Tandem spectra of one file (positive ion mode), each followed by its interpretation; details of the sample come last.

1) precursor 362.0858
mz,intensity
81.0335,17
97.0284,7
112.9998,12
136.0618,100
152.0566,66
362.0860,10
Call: Tentative composition C11H17N5O7P+. Class: Purine nucleotides. Confidence 0.57. RT = 0.5 min.
Fragment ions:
362.0860: C11H17N5O7P+ precursor
152.0566: C5H6N5O+
136.0618: C5H6N5+
112.9998: CH6O4P+
97.0284: C5H5O2+
81.0335: C5H5O+
Ranked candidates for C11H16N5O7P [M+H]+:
COP(=O)(O)OC1C(CO)OC(n2cnc3c(N)ncnc32)C1O, p=30%
COP(=O)(O)OCC1OC(n2cnc3c(N)ncnc32)C(O)C1O, p=3%
not listed, p=67%

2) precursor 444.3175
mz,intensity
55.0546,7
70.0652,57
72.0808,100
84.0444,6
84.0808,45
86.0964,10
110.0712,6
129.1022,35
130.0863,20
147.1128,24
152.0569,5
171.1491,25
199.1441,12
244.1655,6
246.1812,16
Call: Ion C21H42N5O5+, likely [M+H]+ of C21H41N5O5; structure open. Class: Polypeptides. Confidence 0.98. RT = 0.7 min.
Fragment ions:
246.1812: C11H24N3O3+ (C10H18N2O2 lost)
244.1655: C11H22N3O3+
199.1441: C10H19N2O2+
171.1491: C9H19N2O+
152.0569: C5H6N5O+
147.1128: C6H15N2O2+
130.0863: C6H12NO2+
129.1022: C6H13N2O+
110.0712: C5H8N3+
86.0964: C5H12N+
84.0808: C5H10N+
84.0444: C4H6NO+
72.0808: C4H10N+
70.0652: C4H8N+
55.0546: C4H7+
Ranked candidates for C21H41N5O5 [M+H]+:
CC(C)C(N)C(=O)NC(C(=O)NC(C(=O)NC(CCCCN)C(=O)O)C(C)C)C(C)C (in silico), p=16%
not listed, p=84%

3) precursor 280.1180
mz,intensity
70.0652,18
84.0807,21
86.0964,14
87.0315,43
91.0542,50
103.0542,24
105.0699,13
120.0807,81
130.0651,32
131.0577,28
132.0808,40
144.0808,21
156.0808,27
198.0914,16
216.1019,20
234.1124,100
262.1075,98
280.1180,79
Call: Composition C14H18NO5+; not identified further. Class: Carboxylic acids and derivatives. Confidence 0.99. RT = 0.7 min.
Fragment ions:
280.1180: C14H18NO5+ precursor
262.1075: C14H16NO4+ (H2O lost)
234.1124: C13H16NO3+ (CH2O2 lost)
216.1019: C13H14NO2+ (CH2O2 + H2O lost)
198.0914: C13H12NO+ (CH6O4 lost)
156.0808: C11H10N+ (C3H8O5 lost)
144.0808: C10H10N+ (C4H8O5 lost)
132.0808: C9H10N+ (C5H8O5 lost)
130.0651: C9H8N+ (C5H10O5 lost)
120.0807: C8H10N+ (C6H8O5 lost)
105.0699: C8H9+ (C6H9NO5 lost)
103.0542: C8H7+ (C6H11NO5 lost)
91.0542: C7H7+ (C7H11NO5 lost)
86.0964: C5H12N+ (C9H6O5 lost)
84.0807: C5H10N+ (C9H8O5 lost)
70.0652: C4H8N+
Ranked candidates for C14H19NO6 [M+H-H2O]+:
O=C(O)C(Cc1ccccc1)NCC(=O)C(O)C(O)CO, p=27%
O=C(O)C(Cc1ccccc1)NCC1(O)OCC(O)C1O, p=11%
not listed, p=62%

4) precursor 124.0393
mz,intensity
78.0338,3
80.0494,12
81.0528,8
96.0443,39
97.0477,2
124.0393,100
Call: Composition C6H6NO2+; not identified further. Class: Pyridines and derivatives. Confidence 1.00. RT = 1.1 min.
Fragment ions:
124.0393: C6H6NO2+ precursor
96.0443: C5H6NO+ (CO lost)
80.0494: C5H6N+ (CO2 lost)
78.0338: C5H4N+ (CH2O2 lost)

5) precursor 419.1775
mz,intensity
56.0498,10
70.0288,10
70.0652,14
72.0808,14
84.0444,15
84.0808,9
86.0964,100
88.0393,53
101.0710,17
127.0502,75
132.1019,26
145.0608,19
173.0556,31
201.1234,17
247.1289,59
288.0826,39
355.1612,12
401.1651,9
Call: Ion C16H27N4O9+, likely [M+H]+ of C16H26N4O9; structure open. Class: Polypeptides. Confidence 1.00. RT = 1.2 min.
Fragment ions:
401.1651: C16H25N4O8+ (H2O lost)
355.1612: C15H23N4O6+ (CH2O2 + H2O lost)
288.0826: C10H14N3O7+ (C6H13NO2 lost)
247.1289: C10H19N2O5+ (C6H8N2O4 lost)
201.1234: C9H17N2O3+
173.0556: C6H9N2O4+
145.0608: C5H9N2O3+
132.1019: C6H14NO2+
127.0502: C5H7N2O2+
101.0710: C4H9N2O+
88.0393: C3H6NO2+
86.0964: C5H12N+
84.0808: C5H10N+
84.0444: C4H6NO+
72.0808: C4H10N+
70.0652: C4H8N+
70.0288: C3H4NO+
56.0498: C3H6N+
Ranked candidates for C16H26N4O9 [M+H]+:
CCC(C)C(NC(=O)C(CC(=O)O)NC(=O)C(CC(=O)O)NC(=O)CN)C(=O)O (in silico), p=8%
CC(C)CC(NC(=O)C(CC(=O)O)NC(=O)C(CC(=O)O)NC(=O)CN)C(=O)O (in silico), p=6%
not listed, p=86%

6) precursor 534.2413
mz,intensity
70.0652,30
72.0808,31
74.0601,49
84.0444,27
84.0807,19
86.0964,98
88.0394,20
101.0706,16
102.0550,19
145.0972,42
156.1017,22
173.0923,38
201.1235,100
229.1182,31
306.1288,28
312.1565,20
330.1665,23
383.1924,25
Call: Ion C21H36N5O11+, likely [M+H]+ of C21H35N5O11; structure open. Class: Carboxylic acids and derivatives. Confidence 0.98. RT = 1.3 min.
Fragment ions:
330.1665: C14H24N3O6+
306.1288: C11H20N3O7+
229.1182: C10H17N2O4+
201.1235: C9H17N2O3+
173.0923: C7H13N2O3+
156.1017: C8H14NO2+
145.0972: C6H13N2O2+
102.0550: C4H8NO2+
101.0706: C4H9N2O+
88.0394: C3H6NO2+
86.0964: C5H12N+
84.0807: C5H10N+
84.0444: C4H6NO+
74.0601: C3H8NO+
72.0808: C4H10N+
70.0652: C4H8N+
Ranked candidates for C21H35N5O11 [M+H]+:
CCC(C)C(NC(=O)C(N)CC(=O)O)C(=O)NC(C(=O)NC(C)C(=O)NC(CC(=O)O)C(=O)O)C(C)O (in silico), p=17%
CC(C)CC(NC(=O)C(N)CC(=O)O)C(=O)NC(C(=O)NC(C)C(=O)NC(CC(=O)O)C(=O)O)C(C)O, p=6%
not listed, p=77%

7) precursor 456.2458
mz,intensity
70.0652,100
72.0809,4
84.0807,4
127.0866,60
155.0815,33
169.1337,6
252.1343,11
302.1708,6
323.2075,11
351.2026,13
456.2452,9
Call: Ion C20H34N5O7+, likely [M+H]+ of C20H33N5O7; structure open. Class: Polypeptides. Confidence 1.00. RT = 1.5 min.
Fragment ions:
456.2452: C20H34N5O7+ precursor
351.2026: C17H27N4O4+ (C3H7NO3 lost)
302.1708: C13H24N3O5+ (C7H10N2O2 lost)
252.1343: C12H18N3O3+
169.1337: C9H17N2O+
155.0815: C7H11N2O2+
127.0866: C6H11N2O+
84.0807: C5H10N+
72.0809: C4H10N+
70.0652: C4H8N+
Ranked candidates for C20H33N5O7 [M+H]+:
CC(C)C(NC(=O)C1CCCN1C(=O)C1CCCN1C(=O)CN)C(=O)NC(CO)C(=O)O (in silico), p=22%
not listed, p=78%

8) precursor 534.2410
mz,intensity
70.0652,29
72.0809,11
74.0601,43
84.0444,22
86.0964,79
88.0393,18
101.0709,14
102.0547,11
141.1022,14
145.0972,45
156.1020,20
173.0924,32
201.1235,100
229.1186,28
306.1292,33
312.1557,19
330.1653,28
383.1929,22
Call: Ion C21H36N5O11+, likely [M+H]+ of C21H35N5O11; structure open. Class: Carboxylic acids and derivatives. Confidence 0.99. RT = 1.8 min.
Fragment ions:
383.1929: C17H27N4O6+ (C4H9NO5 lost)
330.1653: C14H24N3O6+
312.1557: C14H22N3O5+
306.1292: C11H20N3O7+
229.1186: C10H17N2O4+
201.1235: C9H17N2O3+
173.0924: C7H13N2O3+
156.1020: C8H14NO2+
145.0972: C6H13N2O2+
141.1022: C7H13N2O+
102.0547: C4H8NO2+
101.0709: C4H9N2O+
88.0393: C3H6NO2+
86.0964: C5H12N+
84.0444: C4H6NO+
74.0601: C3H8NO+
72.0809: C4H10N+
70.0652: C4H8N+
Ranked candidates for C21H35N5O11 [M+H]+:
CCC(C)C(NC(=O)C(N)CC(=O)O)C(=O)NC(C(=O)NC(C)C(=O)NC(CC(=O)O)C(=O)O)C(C)O (in silico), p=17%
CC(C)CC(NC(=O)C(N)CC(=O)O)C(=O)NC(C(=O)NC(C)C(=O)NC(CC(=O)O)C(=O)O)C(C)O, p=6%
not listed, p=77%

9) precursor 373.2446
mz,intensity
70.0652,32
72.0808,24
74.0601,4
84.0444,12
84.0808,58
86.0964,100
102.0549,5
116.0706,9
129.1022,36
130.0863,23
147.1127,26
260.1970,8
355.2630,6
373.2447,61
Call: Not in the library, but it fragments like leucylvalyllysine (CC(C)CC(N)C(=O)NC(C(=O)NC(CCCCN)C(=O)O)C(C)C) offset by +13.9793 = +O -H2. (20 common, 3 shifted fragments) Formula C17H32N4O5, [M+H]+. The formula is firmer than the structure. RT = 1.8 min.
Fragment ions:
373.2447: C17H33N4O5+ precursor
260.1970: C12H26N3O3+ (C5H7NO2 lost)
147.1127: C6H15N2O2+
130.0863: C6H12NO2+
129.1022: C6H13N2O+
116.0706: C5H10NO2+
102.0549: C4H8NO2+
86.0964: C5H12N+
84.0808: C5H10N+
84.0444: C4H6NO+
72.0808: C4H10N+
70.0652: C4H8N+

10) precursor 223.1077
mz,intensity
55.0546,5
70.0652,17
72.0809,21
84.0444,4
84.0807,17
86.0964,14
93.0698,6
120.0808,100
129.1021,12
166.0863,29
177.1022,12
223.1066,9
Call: Composition C11H15N2O3+; not identified further. Class: Carboxylic acids and derivatives. Confidence 1.00. RT = 1.9 min.
Fragment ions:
223.1066: C11H15N2O3+ precursor
177.1022: C10H13N2O+ (CH2O2 lost)
166.0863: C9H12NO2+ (C2H3NO lost)
120.0808: C8H10N+ (C3H5NO3 lost)
93.0698: C7H9+ (C4H6N2O3 lost)
86.0964: C5H12N+ (C6H3NO3 lost)
84.0807: C5H10N+ (C6H5NO3 lost)
84.0444: C4H6NO+ (C7H9NO2 lost)
72.0809: C4H10N+ (C7H5NO3 lost)
70.0652: C4H8N+ (C7H7NO3 lost)
55.0546: C4H7+ (C7H8N2O3 lost)

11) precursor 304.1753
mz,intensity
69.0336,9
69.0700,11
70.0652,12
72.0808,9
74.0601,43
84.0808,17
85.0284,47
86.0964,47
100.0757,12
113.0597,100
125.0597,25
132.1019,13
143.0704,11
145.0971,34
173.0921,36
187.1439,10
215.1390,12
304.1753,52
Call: acylcarnitine; CAR 7:1;O2; C14H25NO6; [M+H]+. RT = 1.9 min.
Fragment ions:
304.1753: C14H26NO6+ precursor
143.0704: C7H11O3+ (C7H15NO3 lost)
132.1019: C6H14NO2+ (C8H12O4 lost)
125.0597: C7H9O2+ (C7H17NO4 lost)
113.0597: C6H9O2+ (C8H17NO4 lost)
100.0757: C5H10NO+
86.0964: C5H12N+
85.0284: C4H5O2+
84.0808: C5H10N+
74.0601: C3H8NO+
72.0808: C4H10N+
70.0652: C4H8N+
69.0700: C5H9+
69.0336: C4H5O+

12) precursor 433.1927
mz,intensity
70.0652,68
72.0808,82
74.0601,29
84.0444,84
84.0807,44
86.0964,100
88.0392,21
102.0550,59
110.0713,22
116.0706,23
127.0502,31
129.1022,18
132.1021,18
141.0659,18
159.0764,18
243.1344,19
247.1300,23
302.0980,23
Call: Ion C17H29N4O9+, likely [M+H]+ of C17H28N4O9; structure open. Class: Polypeptides. Confidence 0.96. RT = 1.9 min.
Fragment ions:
302.0980: C11H16N3O7+ (C6H13NO2 lost)
243.1344: C11H19N2O4+ (C6H10N2O5 lost)
159.0764: C6H11N2O3+
141.0659: C6H9N2O2+
132.1021: C6H14NO2+
129.1022: C6H13N2O+
127.0502: C5H7N2O2+
116.0706: C5H10NO2+
110.0713: C5H8N3+
102.0550: C4H8NO2+
88.0392: C3H6NO2+
86.0964: C5H12N+
84.0807: C5H10N+
84.0444: C4H6NO+
74.0601: C3H8NO+
72.0808: C4H10N+
70.0652: C4H8N+

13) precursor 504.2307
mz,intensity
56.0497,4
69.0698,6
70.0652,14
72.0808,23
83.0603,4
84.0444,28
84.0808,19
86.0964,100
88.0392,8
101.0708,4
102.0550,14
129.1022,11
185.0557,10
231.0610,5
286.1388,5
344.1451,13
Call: Ion C20H34N5O10+, likely [M+H]+ of C20H33N5O10; structure open. Confidence 0.91. RT = 1.9 min.
Fragment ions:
344.1451: C14H22N3O7+ (C6H12N2O3 lost)
286.1388: C12H20N3O5+
231.0610: C8H11N2O6+
185.0557: C7H9N2O4+
129.1022: C6H13N2O+
102.0550: C4H8NO2+
101.0708: C4H9N2O+
88.0392: C3H6NO2+
86.0964: C5H12N+
84.0808: C5H10N+
84.0444: C4H6NO+
83.0603: C4H7N2+
72.0808: C4H10N+
70.0652: C4H8N+
69.0698: C5H9+
56.0497: C3H6N+

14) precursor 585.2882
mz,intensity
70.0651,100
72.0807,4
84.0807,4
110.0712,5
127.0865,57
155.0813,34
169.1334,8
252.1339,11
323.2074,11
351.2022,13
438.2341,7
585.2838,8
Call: Ion C25H41N6O10+, likely [M+H]+ of C25H40N6O10; structure open. Class: Polypeptides. Confidence 0.96. RT = 2.1 min.
Fragment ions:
585.2838: C25H41N6O10+ precursor
252.1339: C12H18N3O3+
169.1334: C9H17N2O+
155.0813: C7H11N2O2+
127.0865: C6H11N2O+
110.0712: C5H8N3+
84.0807: C5H10N+
72.0807: C4H10N+
70.0651: C4H8N+
Ranked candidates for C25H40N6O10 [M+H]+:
CC(C)C(NC(=O)C1CCCN1C(=O)C1CCCN1C(=O)CN)C(=O)NC(CO)C(=O)NC(CCC(=O)O)C(=O)O (in silico), p=21%
not listed, p=79%

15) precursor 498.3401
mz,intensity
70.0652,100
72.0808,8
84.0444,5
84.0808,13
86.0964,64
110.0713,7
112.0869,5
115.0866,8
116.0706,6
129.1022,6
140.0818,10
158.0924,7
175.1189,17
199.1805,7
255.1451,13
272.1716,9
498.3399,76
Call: Composition C23H44N7O5+; not identified further. Class: Polypeptides. Confidence 1.00. RT = 2.1 min.
Fragment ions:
498.3399: C23H44N7O5+ precursor
272.1716: C11H22N5O3+
255.1451: C11H19N4O3+
199.1805: C11H23N2O+
175.1189: C6H15N4O2+
158.0924: C6H12N3O2+
140.0818: C6H10N3O+
129.1022: C6H13N2O+
116.0706: C5H10NO2+
115.0866: C5H11N2O+
112.0869: C5H10N3+
110.0713: C5H8N3+
86.0964: C5H12N+
84.0808: C5H10N+
84.0444: C4H6NO+
72.0808: C4H10N+
70.0652: C4H8N+

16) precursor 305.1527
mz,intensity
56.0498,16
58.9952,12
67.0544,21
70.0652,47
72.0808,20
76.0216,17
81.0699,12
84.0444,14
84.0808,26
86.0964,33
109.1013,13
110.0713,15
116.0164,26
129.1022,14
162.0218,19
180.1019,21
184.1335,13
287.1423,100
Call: Ion C13H25N2O4S+, likely [M+H]+ of C13H24N2O4S; structure open. Confidence 0.80. RT = 2.4 min.
Fragment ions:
287.1423: C13H23N2O3S+ (H2O lost)
184.1335: C10H18NO2+ (C3H7NO2S lost)
180.1019: C10H14NO2+ (C3H11NO2S lost)
162.0218: C5H8NO3S+ (C8H17NO lost)
129.1022: C6H13N2O+ (C7H12O3S lost)
116.0164: C4H6NOS+ (C9H19NO3 lost)
109.1013: C8H13+ (C5H12N2O4S lost)
86.0964: C5H12N+
84.0808: C5H10N+
84.0444: C4H6NO+
81.0699: C6H9+
76.0216: C2H6NS+
72.0808: C4H10N+
70.0652: C4H8N+
67.0544: C5H7+
58.9952: C2H3S+
56.0498: C3H6N+

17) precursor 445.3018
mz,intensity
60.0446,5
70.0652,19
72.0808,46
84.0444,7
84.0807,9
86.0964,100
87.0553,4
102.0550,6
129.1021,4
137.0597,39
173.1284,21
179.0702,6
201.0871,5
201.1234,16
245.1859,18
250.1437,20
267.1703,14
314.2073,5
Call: Ion C21H41N4O6+, likely [M+H]+ of C21H40N4O6; structure open. Confidence 0.98. RT = 2.4 min.
Fragment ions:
314.2073: C15H28N3O4+ (C6H13NO2 lost)
267.1703: C14H23N2O3+ (C7H18N2O3 lost)
245.1859: C12H25N2O3+
201.1234: C9H17N2O3+
201.0871: C8H13N2O4+
179.0702: C10H11O3+
173.1284: C8H17N2O2+
137.0597: C8H9O2+
129.1021: C6H13N2O+
102.0550: C4H8NO2+
87.0553: C3H7N2O+
86.0964: C5H12N+
84.0807: C5H10N+
84.0444: C4H6NO+
72.0808: C4H10N+
70.0652: C4H8N+
60.0446: C2H6NO+

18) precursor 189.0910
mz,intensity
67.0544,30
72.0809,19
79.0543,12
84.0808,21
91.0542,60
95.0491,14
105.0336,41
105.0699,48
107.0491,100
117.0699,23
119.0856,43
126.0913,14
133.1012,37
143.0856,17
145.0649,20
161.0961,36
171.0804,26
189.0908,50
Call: Level 4: C12H13O2+. RT = 2.6 min.
Fragment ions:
189.0908: C12H13O2+ precursor
171.0804: C12H11O+ (H2O lost)
161.0961: C11H13O+ (CO lost)
145.0649: C10H9O+ (C2H4O lost)
143.0856: C11H11+ (CH2O2 lost)
133.1012: C10H13+ (C2O2 lost)
119.0856: C9H11+ (C3H2O2 lost)
117.0699: C9H9+ (C3H4O2 lost)
107.0491: C7H7O+ (C5H6O lost)
105.0699: C8H9+ (C4H4O2 lost)
105.0336: C7H5O+ (C5H8O lost)
95.0491: C6H7O+ (C6H6O lost)
91.0542: C7H7+ (C5H6O2 lost)
79.0543: C6H7+ (C6H6O2 lost)
67.0544: C5H7+ (C7H6O2 lost)

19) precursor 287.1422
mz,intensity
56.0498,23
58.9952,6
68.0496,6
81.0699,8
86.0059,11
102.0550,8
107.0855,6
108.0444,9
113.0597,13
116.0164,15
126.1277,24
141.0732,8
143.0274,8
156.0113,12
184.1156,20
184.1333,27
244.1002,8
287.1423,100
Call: Tentative composition C13H23N2O3S+. This ion alone may not settle the call. Confidence 0.78. RT = 2.6 min.
Fragment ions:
287.1423: C13H23N2O3S+ precursor
244.1002: C11H18NO3S+ (C2H5N lost)
184.1333: C10H18NO2+ (C3H5NOS lost)
184.1156: C10H18NS+ (C3H5NO3 lost)
156.0113: C6H6NO2S+ (C7H17NO lost)
143.0274: C5H7N2OS+ (C8H16O2 lost)
141.0732: C8H13S+ (C5H10N2O3 lost)
126.1277: C8H16N+ (C5H7NO3S lost)
116.0164: C4H6NOS+ (C9H17NO2 lost)
113.0597: C6H9O2+ (C7H14N2OS lost)
108.0444: C6H6NO+ (C7H17NO2S lost)
107.0855: C8H11+ (C5H12N2O3S lost)
102.0550: C4H8NO2+ (C9H15NOS lost)
86.0059: C3H4NS+
81.0699: C6H9+
68.0496: C4H6N+
58.9952: C2H3S+
56.0498: C3H6N+

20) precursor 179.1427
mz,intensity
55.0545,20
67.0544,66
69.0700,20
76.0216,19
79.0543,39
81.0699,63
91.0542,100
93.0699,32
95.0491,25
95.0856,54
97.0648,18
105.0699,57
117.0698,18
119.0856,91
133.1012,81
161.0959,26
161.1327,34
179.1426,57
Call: Composition C12H19O+; not identified further. Confidence 1.00. RT = 2.7 min.
Fragment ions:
179.1426: C12H19O+ precursor
161.1327: C12H17+ (H2O lost)
133.1012: C10H13+ (C2H6O lost)
119.0856: C9H11+ (C3H8O lost)
117.0698: C9H9+ (C3H10O lost)
105.0699: C8H9+ (C4H10O lost)
97.0648: C6H9O+ (C6H10 lost)
95.0856: C7H11+ (C5H8O lost)
95.0491: C6H7O+ (C6H12 lost)
93.0699: C7H9+ (C5H10O lost)
91.0542: C7H7+ (C5H12O lost)
81.0699: C6H9+ (C6H10O lost)
79.0543: C6H7+ (C6H12O lost)
69.0700: C5H9+ (C7H10O lost)
67.0544: C5H7+ (C7H12O lost)
55.0545: C4H7+ (C8H12O lost)

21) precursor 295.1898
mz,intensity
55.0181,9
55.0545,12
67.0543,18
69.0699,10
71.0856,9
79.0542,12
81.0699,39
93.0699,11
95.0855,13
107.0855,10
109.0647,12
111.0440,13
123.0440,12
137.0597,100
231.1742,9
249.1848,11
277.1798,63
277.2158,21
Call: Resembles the [M+H-2H2O]+ spectrum of FA 18:2;O3 (m/z 293.2111); the precursor differs by +O -CH2. (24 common, 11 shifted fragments) That gives C17H27O4+. The formula is firmer than the structure. RT = 2.7 min.
Fragment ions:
277.1798: C17H25O3+ (H2O lost)
249.1848: C16H25O2+ (CH2O2 lost)
231.1742: C16H23O+ (CH2O2 + H2O lost)
137.0597: C8H9O2+ (C9H18O2 lost)
123.0440: C7H7O2+ (C10H20O2 lost)
111.0440: C6H7O2+ (C11H20O2 lost)
109.0647: C7H9O+ (C10H18O3 lost)
107.0855: C8H11+ (C9H16O4 lost)
95.0855: C7H11+
93.0699: C7H9+
81.0699: C6H9+
79.0542: C6H7+
69.0699: C5H9+
67.0543: C5H7+
55.0545: C4H7+
55.0181: C3H3O+

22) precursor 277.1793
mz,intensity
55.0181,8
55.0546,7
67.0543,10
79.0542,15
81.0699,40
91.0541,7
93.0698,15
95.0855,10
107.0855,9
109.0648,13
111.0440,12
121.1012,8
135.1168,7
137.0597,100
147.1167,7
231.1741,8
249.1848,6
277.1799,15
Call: Composition C17H25O3+; not identified further. Confidence 1.00. Possibly an in-source product of scan 21. RT = 2.7 min.
Fragment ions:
277.1799: C17H25O3+ precursor
249.1848: C16H25O2+ (CO lost)
231.1741: C16H23O+ (CH2O2 lost)
147.1167: C11H15+ (C6H10O3 lost)
137.0597: C8H9O2+ (C9H16O lost)
135.1168: C10H15+ (C7H10O3 lost)
121.1012: C9H13+ (C8H12O3 lost)
111.0440: C6H7O2+ (C11H18O lost)
109.0648: C7H9O+ (C10H16O2 lost)
107.0855: C8H11+ (C9H14O3 lost)
95.0855: C7H11+ (C10H14O3 lost)
93.0698: C7H9+ (C10H16O3 lost)
91.0541: C7H7+ (C10H18O3 lost)
81.0699: C6H9+ (C11H16O3 lost)
79.0542: C6H7+ (C11H18O3 lost)
67.0543: C5H7+
55.0546: C4H7+
55.0181: C3H3O+

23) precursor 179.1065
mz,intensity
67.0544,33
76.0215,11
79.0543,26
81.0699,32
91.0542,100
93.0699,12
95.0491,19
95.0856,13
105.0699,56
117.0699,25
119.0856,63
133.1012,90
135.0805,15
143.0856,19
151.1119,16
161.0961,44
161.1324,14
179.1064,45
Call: Composition C11H15O2+; not identified further. Confidence 1.00. RT = 2.8 min.
Fragment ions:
179.1064: C11H15O2+ precursor
161.0961: C11H13O+ (H2O lost)
151.1119: C10H15O+ (CO lost)
143.0856: C11H11+ (2 H2O lost)
135.0805: C9H11O+ (C2H4O lost)
133.1012: C10H13+ (CH2O2 lost)
119.0856: C9H11+ (C2H4O2 lost)
117.0699: C9H9+ (C2H6O2 lost)
105.0699: C8H9+ (C3H6O2 lost)
95.0856: C7H11+ (C4H4O2 lost)
95.0491: C6H7O+ (C5H8O lost)
93.0699: C7H9+ (C4H6O2 lost)
91.0542: C7H7+ (C4H8O2 lost)
81.0699: C6H9+ (C5H6O2 lost)
79.0543: C6H7+ (C5H8O2 lost)
67.0544: C5H7+ (C6H8O2 lost)

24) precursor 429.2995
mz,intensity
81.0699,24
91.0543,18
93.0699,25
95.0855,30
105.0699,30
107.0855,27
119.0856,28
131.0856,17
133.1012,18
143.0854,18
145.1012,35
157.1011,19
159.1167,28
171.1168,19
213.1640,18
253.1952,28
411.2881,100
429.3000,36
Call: Composition C27H41O4+; not identified further. Class: Steroids and steroid derivatives. Confidence 1.00. RT = 2.8 min.
Fragment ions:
429.3000: C27H41O4+ precursor
411.2881: C27H39O3+ (H2O lost)
253.1952: C19H25+ (C8H16O4 lost)
213.1640: C16H21+
171.1168: C13H15+
159.1167: C12H15+
157.1011: C12H13+
145.1012: C11H13+
143.0854: C11H11+
133.1012: C10H13+
131.0856: C10H11+
119.0856: C9H11+
107.0855: C8H11+
105.0699: C8H9+
95.0855: C7H11+
93.0699: C7H9+
91.0543: C7H7+
81.0699: C6H9+

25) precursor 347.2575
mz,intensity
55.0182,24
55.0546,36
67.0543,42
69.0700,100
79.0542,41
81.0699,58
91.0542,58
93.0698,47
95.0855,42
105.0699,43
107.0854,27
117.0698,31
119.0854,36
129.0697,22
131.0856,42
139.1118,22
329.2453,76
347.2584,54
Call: Composition C22H35O3+; not identified further. Confidence 0.99. RT = 2.8 min.
Fragment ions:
347.2584: C22H35O3+ precursor
139.1118: C9H15O+
131.0856: C10H11+
129.0697: C10H9+
119.0854: C9H11+
117.0698: C9H9+
107.0854: C8H11+
105.0699: C8H9+
95.0855: C7H11+
93.0698: C7H9+
91.0542: C7H7+
81.0699: C6H9+
79.0542: C6H7+
69.0700: C5H9+
67.0543: C5H7+
55.0546: C4H7+
55.0182: C3H3O+
Ranked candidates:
CCCCCCC(O)C=CC1CCC(=O)C1CC=CCCCCC(=O)O as [M+H-H2O]+, p=6%
misoprostol, CCCCC(C)(O)CC=CC1C(O)CC(=O)C1CCCCCCC(=O)OC as [M+H-2H2O]+, p=5%
not listed, p=89%

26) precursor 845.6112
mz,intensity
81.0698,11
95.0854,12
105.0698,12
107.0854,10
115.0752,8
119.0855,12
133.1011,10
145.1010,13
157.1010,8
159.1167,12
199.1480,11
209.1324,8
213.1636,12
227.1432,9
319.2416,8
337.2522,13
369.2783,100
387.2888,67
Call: Composition C50H85O10+; not identified further. Class: Steroids and steroid derivatives. Confidence 0.97. RT = 2.9 min.
Fragment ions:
387.2888: C25H39O3+
369.2783: C25H37O2+
337.2522: C24H33O+
319.2416: C24H31+
227.1432: C16H19O+
213.1636: C16H21+
209.1324: C16H17+
199.1480: C15H19+
159.1167: C12H15+
157.1010: C12H13+
145.1010: C11H13+
133.1011: C10H13+
119.0855: C9H11+
115.0752: C6H11O2+
107.0854: C8H11+
105.0698: C8H9+
95.0854: C7H11+
81.0698: C6H9+
Ranked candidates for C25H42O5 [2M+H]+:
Cholic Acid, Methyl Ester, COC(=O)CCC(C)C1CCC2C3C(O)CC4CC(O)CCC4(C)C3CC(O)C12C, p=30%
COC(=O)CCC(C)C1(O)CCC2C3C(O)CC4CC(O)CCC4(C)C3CCC21C, p=3%
not listed, p=67%

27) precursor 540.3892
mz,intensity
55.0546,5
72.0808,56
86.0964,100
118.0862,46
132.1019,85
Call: Tentative composition C30H54NO7+. This ion alone may not settle the call. Confidence 0.61. RT = 2.9 min.
Fragment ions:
132.1019: C6H14NO2+
118.0862: C5H12NO2+
86.0964: C5H12N+
72.0808: C4H10N+
55.0546: C4H7+

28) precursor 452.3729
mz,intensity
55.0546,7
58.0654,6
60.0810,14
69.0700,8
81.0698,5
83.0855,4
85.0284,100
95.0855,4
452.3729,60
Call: Composition C27H50NO4+; not identified further. Class: Fatty Acyls. Confidence 1.00. RT = 3.0 min.
Fragment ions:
452.3729: C27H50NO4+ precursor
95.0855: C7H11+
85.0284: C4H5O2+
83.0855: C6H11+
81.0698: C6H9+
69.0700: C5H9+
60.0810: C3H10N+
58.0654: C3H8N+
55.0546: C4H7+

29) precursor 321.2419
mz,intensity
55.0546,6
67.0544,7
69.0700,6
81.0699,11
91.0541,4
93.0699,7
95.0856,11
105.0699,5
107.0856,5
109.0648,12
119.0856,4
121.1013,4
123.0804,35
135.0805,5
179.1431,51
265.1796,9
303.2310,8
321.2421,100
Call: Composition C20H33O3+; not identified further. Confidence 1.00. RT = 3.0 min.
Fragment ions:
321.2421: C20H33O3+ precursor
303.2310: C20H31O2+ (H2O lost)
265.1796: C16H25O3+ (C4H8 lost)
179.1431: C12H19O+ (C8H14O2 lost)
135.0805: C9H11O+ (C11H22O2 lost)
123.0804: C8H11O+ (C12H22O2 lost)
121.1013: C9H13+
119.0856: C9H11+
109.0648: C7H9O+
107.0856: C8H11+
105.0699: C8H9+
95.0856: C7H11+
93.0699: C7H9+
91.0541: C7H7+
81.0699: C6H9+
69.0700: C5H9+
67.0544: C5H7+
55.0546: C4H7+

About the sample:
Organism or sample type: Mus musculus
Instrument: Q Exactive
Preparation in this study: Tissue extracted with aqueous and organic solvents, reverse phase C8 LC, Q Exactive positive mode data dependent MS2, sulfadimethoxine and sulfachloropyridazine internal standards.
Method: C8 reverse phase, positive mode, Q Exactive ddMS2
Time: 12 days post infection
Setting: jejunum
Material: small intestine tissue
Treatment: Trypanosoma cruzi infection
Health: Chagas disease
Distance from anus: 35 cm
Title: Mice GIMap Small-Intestine Positive
Accession: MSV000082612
